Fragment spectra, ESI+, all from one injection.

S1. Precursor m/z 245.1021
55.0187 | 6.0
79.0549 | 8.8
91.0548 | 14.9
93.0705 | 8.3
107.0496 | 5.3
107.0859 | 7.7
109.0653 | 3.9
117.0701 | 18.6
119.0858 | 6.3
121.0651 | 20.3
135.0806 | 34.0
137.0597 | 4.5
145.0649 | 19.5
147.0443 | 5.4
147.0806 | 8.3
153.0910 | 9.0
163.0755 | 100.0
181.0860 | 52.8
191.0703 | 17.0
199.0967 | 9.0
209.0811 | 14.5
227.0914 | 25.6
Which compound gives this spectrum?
Likely formula C11H16O6 ([M+H]+, ion C11H17O6+). Collision energy 27.5.
Peak assignments: 227.0914 C11H15O5+; 209.0811 C11H13O4+; 199.0967 C10H15O4+; 191.0703 C11H11O3+; 181.0860 C10H13O3+; 163.0755 C10H11O2+; 153.0910 C9H13O2+; 147.0806 C10H11O+; 147.0443 C9H7O2+; 145.0649 C10H9O+; 137.0597 C8H9O2+; 135.0806 C9H11O+; 121.0651 C8H9O+; 119.0858 C9H11+; 117.0701 C9H9+; 107.0859 C8H11+; 107.0496 C7H7O+; 93.0705 C7H9+; 91.0548 C7H7+; 79.0549 C6H7+; 55.0187 C3H3O+

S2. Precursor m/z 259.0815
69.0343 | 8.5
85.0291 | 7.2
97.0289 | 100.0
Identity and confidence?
Ion formula C11H15O7+; adduct and structure open. Collision energy 27.5.
Peak assignments: 97.0289 C5H5O2+; 85.0291 C4H5O2+; 69.0343 C4H5O+

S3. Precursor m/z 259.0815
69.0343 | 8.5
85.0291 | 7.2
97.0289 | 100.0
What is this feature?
Ion formula C11H15O7+; adduct and structure open. Collision energy 27.5.
Peak assignments: 97.0289 C5H5O2+; 85.0291 C4H5O2+; 69.0343 C4H5O+

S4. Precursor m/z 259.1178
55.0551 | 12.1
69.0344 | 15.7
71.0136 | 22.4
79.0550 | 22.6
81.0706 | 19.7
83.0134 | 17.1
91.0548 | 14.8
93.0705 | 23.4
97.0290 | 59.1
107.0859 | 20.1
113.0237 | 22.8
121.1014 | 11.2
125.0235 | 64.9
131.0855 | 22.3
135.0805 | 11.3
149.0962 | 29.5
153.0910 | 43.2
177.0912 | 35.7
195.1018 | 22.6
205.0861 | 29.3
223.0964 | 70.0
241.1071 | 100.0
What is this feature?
Likely formula C12H18O6 ([M+H]+, ion C12H19O6+). Collision energy 27.5.
Peak assignments: 241.1071 C12H17O5+; 223.0964 C12H15O4+; 205.0861 C12H13O3+; 195.1018 C11H15O3+; 177.0912 C11H13O2+; 153.0910 C9H13O2+; 149.0962 C10H13O+; 135.0805 C9H11O+; 131.0855 C10H11+; 125.0235 C6H5O3+; 121.1014 C9H13+; 113.0237 C5H5O3+; 107.0859 C8H11+; 97.0290 C5H5O2+; 93.0705 C7H9+; 91.0548 C7H7+; 83.0134 C4H3O2+; 81.0706 C6H9+; 79.0550 C6H7+; 71.0136 C3H3O2+; 69.0344 C4H5O+; 55.0551 C4H7+
Chance of each structure for C12H18O6 [M+H]+: 0.07 O=C(O)CCCCCCCC(=O)C(=O)CC(=O)O (in silico); 0.93 none of these

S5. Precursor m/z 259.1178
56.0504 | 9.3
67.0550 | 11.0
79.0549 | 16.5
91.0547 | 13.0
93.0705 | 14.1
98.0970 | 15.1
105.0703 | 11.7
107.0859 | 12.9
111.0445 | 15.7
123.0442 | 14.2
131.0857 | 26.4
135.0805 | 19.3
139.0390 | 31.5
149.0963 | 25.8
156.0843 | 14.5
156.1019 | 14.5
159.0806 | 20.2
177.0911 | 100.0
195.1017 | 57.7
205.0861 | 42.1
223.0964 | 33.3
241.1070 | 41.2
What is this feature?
Likely formula C12H18O6 ([M+H]+, ion C12H19O6+). Collision energy 27.5.
Peak assignments: 241.1070 C12H17O5+; 223.0964 C12H15O4+; 205.0861 C12H13O3+; 195.1017 C11H15O3+; 177.0911 C11H13O2+; 159.0806 C11H11O+; 149.0963 C10H13O+; 139.0390 C7H7O3+; 135.0805 C9H11O+; 131.0857 C10H11+; 123.0442 C7H7O2+; 111.0445 C6H7O2+; 107.0859 C8H11+; 105.0703 C8H9+; 93.0705 C7H9+; 91.0547 C7H7+; 79.0549 C6H7+; 67.0550 C5H7+

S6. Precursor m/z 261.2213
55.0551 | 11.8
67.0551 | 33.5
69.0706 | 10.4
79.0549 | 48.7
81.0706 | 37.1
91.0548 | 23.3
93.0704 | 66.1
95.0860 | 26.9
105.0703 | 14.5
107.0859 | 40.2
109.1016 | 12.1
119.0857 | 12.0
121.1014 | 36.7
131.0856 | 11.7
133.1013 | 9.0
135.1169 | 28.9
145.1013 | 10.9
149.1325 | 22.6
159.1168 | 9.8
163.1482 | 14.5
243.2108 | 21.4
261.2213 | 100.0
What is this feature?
Ion formula C18H29O+; adduct and structure open. Collision energy 27.5.
Peak assignments: 261.2213 C18H29O+ precursor; 243.2108 C18H27+; 163.1482 C12H19+; 159.1168 C12H15+; 149.1325 C11H17+; 145.1013 C11H13+; 135.1169 C10H15+; 133.1013 C10H13+; 131.0856 C10H11+; 121.1014 C9H13+; 119.0857 C9H11+; 109.1016 C8H13+; 107.0859 C8H11+; 105.0703 C8H9+; 95.0860 C7H11+; 93.0704 C7H9+; 91.0548 C7H7+; 81.0706 C6H9+; 79.0549 C6H7+; 69.0706 C5H9+; 67.0551 C5H7+; 55.0551 C4H7+

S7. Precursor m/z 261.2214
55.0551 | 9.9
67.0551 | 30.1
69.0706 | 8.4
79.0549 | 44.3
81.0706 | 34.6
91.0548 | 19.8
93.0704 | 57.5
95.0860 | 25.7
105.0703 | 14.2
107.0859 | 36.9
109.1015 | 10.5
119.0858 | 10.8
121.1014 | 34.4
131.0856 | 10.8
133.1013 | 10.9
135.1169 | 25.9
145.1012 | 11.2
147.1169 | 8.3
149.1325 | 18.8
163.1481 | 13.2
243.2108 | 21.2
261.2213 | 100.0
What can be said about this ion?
Ion formula C18H29O+; adduct and structure open. Collision energy 27.5.
Peak assignments: 261.2213 C18H29O+ precursor; 243.2108 C18H27+; 163.1481 C12H19+; 149.1325 C11H17+; 147.1169 C11H15+; 145.1012 C11H13+; 135.1169 C10H15+; 133.1013 C10H13+; 131.0856 C10H11+; 121.1014 C9H13+; 119.0858 C9H11+; 109.1015 C8H13+; 107.0859 C8H11+; 105.0703 C8H9+; 95.0860 C7H11+; 93.0704 C7H9+; 91.0548 C7H7+; 81.0706 C6H9+; 79.0549 C6H7+; 69.0706 C5H9+; 67.0551 C5H7+; 55.0551 C4H7+

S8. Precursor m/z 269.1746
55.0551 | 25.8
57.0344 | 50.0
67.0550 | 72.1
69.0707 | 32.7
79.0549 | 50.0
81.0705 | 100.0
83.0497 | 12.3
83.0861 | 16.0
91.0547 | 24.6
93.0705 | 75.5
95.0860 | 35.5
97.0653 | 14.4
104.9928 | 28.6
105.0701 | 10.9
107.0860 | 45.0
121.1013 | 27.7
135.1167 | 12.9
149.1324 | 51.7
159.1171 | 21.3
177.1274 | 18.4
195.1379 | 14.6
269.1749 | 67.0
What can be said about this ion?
Ion formula C15H25O4+; adduct and structure open. Collision energy 27.5.
Peak assignments: 269.1749 C15H25O4+ precursor; 195.1379 C12H19O2+; 177.1274 C12H17O+; 159.1171 C12H15+; 149.1324 C11H17+; 135.1167 C10H15+; 121.1013 C9H13+; 107.0860 C8H11+; 105.0701 C8H9+; 97.0653 C6H9O+; 95.0860 C7H11+; 93.0705 C7H9+; 91.0547 C7H7+; 83.0861 C6H11+; 83.0497 C5H7O+; 81.0705 C6H9+; 79.0549 C6H7+; 69.0707 C5H9+; 67.0550 C5H7+; 57.0344 C3H5O+; 55.0551 C4H7+

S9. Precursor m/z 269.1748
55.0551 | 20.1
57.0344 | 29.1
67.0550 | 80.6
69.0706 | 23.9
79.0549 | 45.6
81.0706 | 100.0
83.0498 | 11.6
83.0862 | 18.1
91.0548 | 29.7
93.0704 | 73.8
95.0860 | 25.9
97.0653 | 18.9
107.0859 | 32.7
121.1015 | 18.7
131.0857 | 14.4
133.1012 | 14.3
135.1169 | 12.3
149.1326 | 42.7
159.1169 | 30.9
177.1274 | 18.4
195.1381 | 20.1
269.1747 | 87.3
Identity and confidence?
Ion formula C15H25O4+; adduct and structure open. Collision energy 27.5.
Peak assignments: 269.1747 C15H25O4+ precursor; 195.1381 C12H19O2+; 177.1274 C12H17O+; 159.1169 C12H15+; 149.1326 C11H17+; 135.1169 C10H15+; 133.1012 C10H13+; 131.0857 C10H11+; 121.1015 C9H13+; 107.0859 C8H11+; 97.0653 C6H9O+; 95.0860 C7H11+; 93.0704 C7H9+; 91.0548 C7H7+; 83.0862 C6H11+; 83.0498 C5H7O+; 81.0706 C6H9+; 79.0549 C6H7+; 69.0706 C5H9+; 67.0550 C5H7+; 57.0344 C3H5O+; 55.0551 C4H7+

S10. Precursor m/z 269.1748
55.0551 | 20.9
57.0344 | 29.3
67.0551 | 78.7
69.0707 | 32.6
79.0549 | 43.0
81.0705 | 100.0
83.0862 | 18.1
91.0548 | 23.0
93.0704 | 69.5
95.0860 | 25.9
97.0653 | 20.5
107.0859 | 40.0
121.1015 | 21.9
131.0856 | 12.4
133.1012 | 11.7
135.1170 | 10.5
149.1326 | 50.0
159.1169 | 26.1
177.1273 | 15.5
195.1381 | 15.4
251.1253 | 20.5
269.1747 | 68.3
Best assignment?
Ion formula C15H25O4+; adduct and structure open. Collision energy 27.5.
Peak assignments: 269.1747 C15H25O4+ precursor; 195.1381 C12H19O2+; 177.1273 C12H17O+; 159.1169 C12H15+; 149.1326 C11H17+; 135.1170 C10H15+; 133.1012 C10H13+; 131.0856 C10H11+; 121.1015 C9H13+; 107.0859 C8H11+; 97.0653 C6H9O+; 95.0860 C7H11+; 93.0704 C7H9+; 91.0548 C7H7+; 83.0862 C6H11+; 81.0705 C6H9+; 79.0549 C6H7+; 69.0707 C5H9+; 67.0551 C5H7+; 57.0344 C3H5O+; 55.0551 C4H7+

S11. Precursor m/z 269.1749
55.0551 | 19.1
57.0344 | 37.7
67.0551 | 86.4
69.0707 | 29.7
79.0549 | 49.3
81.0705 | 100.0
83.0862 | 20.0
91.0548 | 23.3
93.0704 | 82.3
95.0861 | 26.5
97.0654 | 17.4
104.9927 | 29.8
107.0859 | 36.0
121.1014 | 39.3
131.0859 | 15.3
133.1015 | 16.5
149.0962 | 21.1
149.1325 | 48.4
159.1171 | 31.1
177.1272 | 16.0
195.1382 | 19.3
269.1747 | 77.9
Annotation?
Ion formula C15H25O4+; adduct and structure open. Collision energy 27.5.
Peak assignments: 269.1747 C15H25O4+ precursor; 195.1382 C12H19O2+; 177.1272 C12H17O+; 159.1171 C12H15+; 149.1325 C11H17+; 149.0962 C10H13O+; 133.1015 C10H13+; 131.0859 C10H11+; 121.1014 C9H13+; 107.0859 C8H11+; 97.0654 C6H9O+; 95.0861 C7H11+; 93.0704 C7H9+; 91.0548 C7H7+; 83.0862 C6H11+; 81.0705 C6H9+; 79.0549 C6H7+; 69.0707 C5H9+; 67.0551 C5H7+; 57.0344 C3H5O+; 55.0551 C4H7+

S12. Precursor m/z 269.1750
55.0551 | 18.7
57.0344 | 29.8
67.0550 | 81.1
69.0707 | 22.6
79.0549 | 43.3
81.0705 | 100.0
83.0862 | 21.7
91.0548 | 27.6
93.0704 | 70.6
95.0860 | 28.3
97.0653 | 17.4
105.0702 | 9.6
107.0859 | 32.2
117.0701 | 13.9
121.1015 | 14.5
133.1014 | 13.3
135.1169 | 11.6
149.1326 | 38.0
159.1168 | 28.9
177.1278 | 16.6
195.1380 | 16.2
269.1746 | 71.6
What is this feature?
Ion formula C15H25O4+; adduct and structure open. Collision energy 27.5.
Peak assignments: 269.1746 C15H25O4+ precursor; 195.1380 C12H19O2+; 177.1278 C12H17O+; 159.1168 C12H15+; 149.1326 C11H17+; 135.1169 C10H15+; 133.1014 C10H13+; 121.1015 C9H13+; 117.0701 C9H9+; 107.0859 C8H11+; 105.0702 C8H9+; 97.0653 C6H9O+; 95.0860 C7H11+; 93.0704 C7H9+; 91.0548 C7H7+; 83.0862 C6H11+; 81.0705 C6H9+; 79.0549 C6H7+; 69.0707 C5H9+; 67.0550 C5H7+; 57.0344 C3H5O+; 55.0551 C4H7+

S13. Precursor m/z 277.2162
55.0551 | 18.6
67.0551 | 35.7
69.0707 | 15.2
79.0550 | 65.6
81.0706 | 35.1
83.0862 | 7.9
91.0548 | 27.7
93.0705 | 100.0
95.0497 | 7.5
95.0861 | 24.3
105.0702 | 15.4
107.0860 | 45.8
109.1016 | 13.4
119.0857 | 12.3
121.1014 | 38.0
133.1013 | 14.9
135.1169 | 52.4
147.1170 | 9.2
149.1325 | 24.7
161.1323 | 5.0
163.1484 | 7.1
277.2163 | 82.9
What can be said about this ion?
Ion formula C18H29O2+; adduct and structure open. Collision energy 27.5.
Peak assignments: 277.2163 C18H29O2+ precursor; 163.1484 C12H19+; 161.1323 C12H17+; 149.1325 C11H17+; 147.1170 C11H15+; 135.1169 C10H15+; 133.1013 C10H13+; 121.1014 C9H13+; 119.0857 C9H11+; 109.1016 C8H13+; 107.0860 C8H11+; 105.0702 C8H9+; 95.0861 C7H11+; 95.0497 C6H7O+; 93.0705 C7H9+; 91.0548 C7H7+; 83.0862 C6H11+; 81.0706 C6H9+; 79.0550 C6H7+; 69.0707 C5H9+; 67.0551 C5H7+; 55.0551 C4H7+

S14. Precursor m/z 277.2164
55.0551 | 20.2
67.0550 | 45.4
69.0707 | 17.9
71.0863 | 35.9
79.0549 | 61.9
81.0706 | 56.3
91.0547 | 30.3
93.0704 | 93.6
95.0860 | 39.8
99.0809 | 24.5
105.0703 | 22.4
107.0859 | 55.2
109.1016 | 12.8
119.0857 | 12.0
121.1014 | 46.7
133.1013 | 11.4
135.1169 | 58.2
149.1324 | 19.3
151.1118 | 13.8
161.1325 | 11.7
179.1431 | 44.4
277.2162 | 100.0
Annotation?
Ion formula C18H29O2+; adduct and structure open. Collision energy 27.5.
Peak assignments: 277.2162 C18H29O2+ precursor; 179.1431 C12H19O+; 161.1325 C12H17+; 151.1118 C10H15O+; 149.1324 C11H17+; 135.1169 C10H15+; 133.1013 C10H13+; 121.1014 C9H13+; 119.0857 C9H11+; 109.1016 C8H13+; 107.0859 C8H11+; 105.0703 C8H9+; 99.0809 C6H11O+; 95.0860 C7H11+; 93.0704 C7H9+; 91.0547 C7H7+; 81.0706 C6H9+; 79.0549 C6H7+; 71.0863 C5H11+; 69.0707 C5H9+; 67.0550 C5H7+; 55.0551 C4H7+

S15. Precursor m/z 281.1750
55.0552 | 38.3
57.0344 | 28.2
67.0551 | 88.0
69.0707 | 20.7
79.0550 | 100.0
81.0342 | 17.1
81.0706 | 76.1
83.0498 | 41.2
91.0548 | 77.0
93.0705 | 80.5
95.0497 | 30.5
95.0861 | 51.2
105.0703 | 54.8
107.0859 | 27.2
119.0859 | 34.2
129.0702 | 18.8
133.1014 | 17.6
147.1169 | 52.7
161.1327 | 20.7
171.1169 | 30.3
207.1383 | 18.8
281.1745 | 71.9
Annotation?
Ion formula C16H25O4+; adduct and structure open. Collision energy 27.5.
Peak assignments: 281.1745 C16H25O4+ precursor; 207.1383 C13H19O2+; 171.1169 C13H15+; 161.1327 C12H17+; 147.1169 C11H15+; 133.1014 C10H13+; 129.0702 C10H9+; 119.0859 C9H11+; 107.0859 C8H11+; 105.0703 C8H9+; 95.0861 C7H11+; 95.0497 C6H7O+; 93.0705 C7H9+; 91.0548 C7H7+; 83.0498 C5H7O+; 81.0706 C6H9+; 81.0342 C5H5O+; 79.0550 C6H7+; 69.0707 C5H9+; 67.0551 C5H7+; 57.0344 C3H5O+; 55.0552 C4H7+

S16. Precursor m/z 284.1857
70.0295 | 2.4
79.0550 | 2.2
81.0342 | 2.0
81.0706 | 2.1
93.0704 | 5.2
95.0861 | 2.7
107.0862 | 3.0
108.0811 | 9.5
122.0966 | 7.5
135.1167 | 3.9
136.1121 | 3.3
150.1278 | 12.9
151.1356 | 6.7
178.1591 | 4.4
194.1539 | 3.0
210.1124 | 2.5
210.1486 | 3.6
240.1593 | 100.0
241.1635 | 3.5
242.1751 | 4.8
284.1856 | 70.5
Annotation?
Ion formula C15H26NO4+; adduct and structure open. Collision energy 27.5.
Peak assignments: 284.1856 C15H26NO4+ precursor; 242.1751 C13H24NO3+; 240.1593 C13H22NO3+; 178.1591 C12H20N+; 150.1278 C10H16N+; 122.0966 C8H12N+; 108.0811 C7H10N+; 93.0704 C7H9+

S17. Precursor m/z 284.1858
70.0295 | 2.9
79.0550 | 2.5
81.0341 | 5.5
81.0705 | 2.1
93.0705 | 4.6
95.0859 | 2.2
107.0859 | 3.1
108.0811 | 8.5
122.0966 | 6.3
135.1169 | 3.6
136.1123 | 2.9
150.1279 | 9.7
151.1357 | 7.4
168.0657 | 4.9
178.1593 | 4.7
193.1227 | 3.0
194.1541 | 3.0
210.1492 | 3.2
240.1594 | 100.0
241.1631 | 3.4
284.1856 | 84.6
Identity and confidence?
Ion formula C15H26NO4+; adduct and structure open. Collision energy 27.5.
Peak assignments: 284.1856 C15H26NO4+ precursor; 240.1594 C13H22NO3+; 178.1593 C12H20N+; 168.0657 C8H10NO3+; 150.1279 C10H16N+; 122.0966 C8H12N+; 108.0811 C7H10N+; 93.0705 C7H9+; 81.0341 C5H5O+

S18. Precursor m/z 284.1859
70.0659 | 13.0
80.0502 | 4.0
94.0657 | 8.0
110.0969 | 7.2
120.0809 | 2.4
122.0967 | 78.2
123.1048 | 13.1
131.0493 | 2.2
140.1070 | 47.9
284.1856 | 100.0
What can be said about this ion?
Ion formula C15H26NO4+; adduct and structure open. Collision energy 27.5.
Peak assignments: 284.1856 C15H26NO4+ precursor; 140.1070 C8H14NO+; 122.0967 C8H12N+; 110.0969 C7H12N+; 94.0657 C6H8N+; 80.0502 C5H6N+; 70.0659 C4H8N+

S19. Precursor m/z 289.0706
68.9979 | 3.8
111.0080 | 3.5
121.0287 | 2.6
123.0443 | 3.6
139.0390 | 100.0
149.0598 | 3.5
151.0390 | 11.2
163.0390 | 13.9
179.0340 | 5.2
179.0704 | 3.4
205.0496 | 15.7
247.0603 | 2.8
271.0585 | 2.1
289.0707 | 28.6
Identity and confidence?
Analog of Epigallocatechin (Oc1cc(O)c2c(c1)OC(c1cc(O)c(O)c(O)c1)C(O)C2); mass difference -18.0106, -H2O. That gives C15H13O6+. The link is tentative. Collision energy 27.5.
Peak assignments: 289.0707 C15H13O6+ precursor; 247.0603 C13H11O5+; 205.0496 C11H9O4+; 163.0390 C9H7O3+; 151.0390 C8H7O3+; 139.0390 C7H7O3+; 121.0287 C7H5O2+

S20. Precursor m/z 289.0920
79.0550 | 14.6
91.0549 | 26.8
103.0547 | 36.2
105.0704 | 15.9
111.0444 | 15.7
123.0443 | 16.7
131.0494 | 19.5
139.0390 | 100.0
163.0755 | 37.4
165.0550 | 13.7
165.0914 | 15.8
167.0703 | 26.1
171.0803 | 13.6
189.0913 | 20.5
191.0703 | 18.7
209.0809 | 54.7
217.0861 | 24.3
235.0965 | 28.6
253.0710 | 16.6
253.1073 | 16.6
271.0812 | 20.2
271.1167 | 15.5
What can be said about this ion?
Ion formula C12H17O8+; adduct and structure open. Collision energy 27.5.
Peak assignments: 271.0812 C12H15O7+; 253.0710 C12H13O6+; 209.0809 C11H13O4+; 191.0703 C11H11O3+; 167.0703 C9H11O3+; 165.0914 C10H13O2+; 165.0550 C9H9O3+; 163.0755 C10H11O2+; 139.0390 C7H7O3+; 131.0494 C9H7O+; 123.0443 C7H7O2+; 111.0444 C6H7O2+; 105.0704 C8H9+; 103.0547 C8H7+; 91.0549 C7H7+; 79.0550 C6H7+

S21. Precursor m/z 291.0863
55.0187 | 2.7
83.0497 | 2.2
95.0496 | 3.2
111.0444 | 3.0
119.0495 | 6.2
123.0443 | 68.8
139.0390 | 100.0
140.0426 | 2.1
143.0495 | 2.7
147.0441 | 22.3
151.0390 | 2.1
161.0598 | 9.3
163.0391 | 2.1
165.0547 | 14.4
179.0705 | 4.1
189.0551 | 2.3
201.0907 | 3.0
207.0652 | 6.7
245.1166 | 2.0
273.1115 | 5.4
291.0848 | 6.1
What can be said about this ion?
[M+H]+ of epicatechin (C15H14O6); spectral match. Oc1cc(O)c2c(c1)OC(c1ccc(O)c(O)c1)C(O)C2 The spectrum does not separate it from 3`,4,4`,5,7-Pentahydroxyflavan (Oc1cc(O)c2c(c1)OC(c1ccc(O)c(O)c1)CC2O). Collision energy 27.5.
Peak assignments: 291.0848 C15H15O6+ precursor; 207.0652 C11H11O4+; 189.0551 C11H9O3+; 179.0705 C10H11O3+; 165.0547 C9H9O3+; 163.0391 C9H7O3+; 161.0598 C10H9O2+; 151.0390 C8H7O3+; 147.0441 C9H7O2+; 143.0495 C10H7O+; 139.0390 C7H7O3+; 123.0443 C7H7O2+; 119.0495 C8H7O+; 111.0444 C6H7O2+; 95.0496 C6H7O+; 83.0497 C5H7O+; 55.0187 C3H3O+

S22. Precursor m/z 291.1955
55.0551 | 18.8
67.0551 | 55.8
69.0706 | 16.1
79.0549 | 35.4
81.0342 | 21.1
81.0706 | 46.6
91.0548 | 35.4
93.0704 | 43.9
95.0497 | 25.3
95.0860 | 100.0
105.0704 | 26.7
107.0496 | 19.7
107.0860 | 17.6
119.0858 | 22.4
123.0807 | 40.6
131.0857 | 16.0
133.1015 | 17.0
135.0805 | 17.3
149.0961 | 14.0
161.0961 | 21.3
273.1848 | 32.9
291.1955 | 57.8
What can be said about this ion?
Ion formula C18H27O3+; adduct and structure open. Collision energy 27.5.
Peak assignments: 291.1955 C18H27O3+ precursor; 273.1848 C18H25O2+; 161.0961 C11H13O+; 149.0961 C10H13O+; 135.0805 C9H11O+; 133.1015 C10H13+; 131.0857 C10H11+; 123.0807 C8H11O+; 119.0858 C9H11+; 107.0860 C8H11+; 107.0496 C7H7O+; 105.0704 C8H9+; 95.0860 C7H11+; 95.0497 C6H7O+; 93.0704 C7H9+; 91.0548 C7H7+; 81.0706 C6H9+; 81.0342 C5H5O+; 79.0549 C6H7+; 69.0706 C5H9+; 67.0551 C5H7+; 55.0551 C4H7+

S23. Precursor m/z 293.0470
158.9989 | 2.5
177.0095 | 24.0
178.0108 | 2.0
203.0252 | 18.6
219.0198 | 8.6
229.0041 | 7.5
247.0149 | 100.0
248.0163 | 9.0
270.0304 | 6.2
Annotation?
Unknown. Collision energy 27.5.

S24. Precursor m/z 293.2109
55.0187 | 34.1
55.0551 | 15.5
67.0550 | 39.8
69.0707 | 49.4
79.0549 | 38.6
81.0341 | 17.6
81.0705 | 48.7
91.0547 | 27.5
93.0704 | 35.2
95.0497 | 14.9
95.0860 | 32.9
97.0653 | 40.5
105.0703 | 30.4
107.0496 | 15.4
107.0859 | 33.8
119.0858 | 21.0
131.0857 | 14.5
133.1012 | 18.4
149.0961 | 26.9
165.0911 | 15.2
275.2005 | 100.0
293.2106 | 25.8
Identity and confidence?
Likely formula C18H28O3 ([M+H]+, ion C18H29O3+). Likely class: Fatty Acyls. Collision energy 27.5.
Peak assignments: 293.2106 C18H29O3+ precursor; 275.2005 C18H27O2+; 165.0911 C10H13O2+; 149.0961 C10H13O+; 133.1012 C10H13+; 131.0857 C10H11+; 119.0858 C9H11+; 107.0859 C8H11+; 107.0496 C7H7O+; 105.0703 C8H9+; 97.0653 C6H9O+; 95.0860 C7H11+; 95.0497 C6H7O+; 93.0704 C7H9+; 91.0547 C7H7+; 81.0705 C6H9+; 81.0341 C5H5O+; 79.0549 C6H7+; 69.0707 C5H9+; 67.0550 C5H7+; 55.0551 C4H7+; 55.0187 C3H3O+

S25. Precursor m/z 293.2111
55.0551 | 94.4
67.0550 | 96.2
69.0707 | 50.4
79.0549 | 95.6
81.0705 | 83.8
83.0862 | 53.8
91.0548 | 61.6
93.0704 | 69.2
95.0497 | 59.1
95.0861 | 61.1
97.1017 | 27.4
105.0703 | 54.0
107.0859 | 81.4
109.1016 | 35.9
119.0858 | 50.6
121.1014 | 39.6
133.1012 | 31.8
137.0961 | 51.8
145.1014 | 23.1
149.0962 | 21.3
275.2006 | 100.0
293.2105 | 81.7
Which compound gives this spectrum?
Ion formula C18H29O3+; adduct and structure open. Collision energy 27.5.
Peak assignments: 293.2105 C18H29O3+ precursor; 275.2006 C18H27O2+; 149.0962 C10H13O+; 145.1014 C11H13+; 137.0961 C9H13O+; 133.1012 C10H13+; 121.1014 C9H13+; 119.0858 C9H11+; 109.1016 C8H13+; 107.0859 C8H11+; 105.0703 C8H9+; 97.1017 C7H13+; 95.0861 C7H11+; 95.0497 C6H7O+; 93.0704 C7H9+; 91.0548 C7H7+; 83.0862 C6H11+; 81.0705 C6H9+; 79.0549 C6H7+; 69.0707 C5H9+; 67.0550 C5H7+; 55.0551 C4H7+

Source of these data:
Source given for the study: Ardisia japonica
Instrument: Q Exactive
Project: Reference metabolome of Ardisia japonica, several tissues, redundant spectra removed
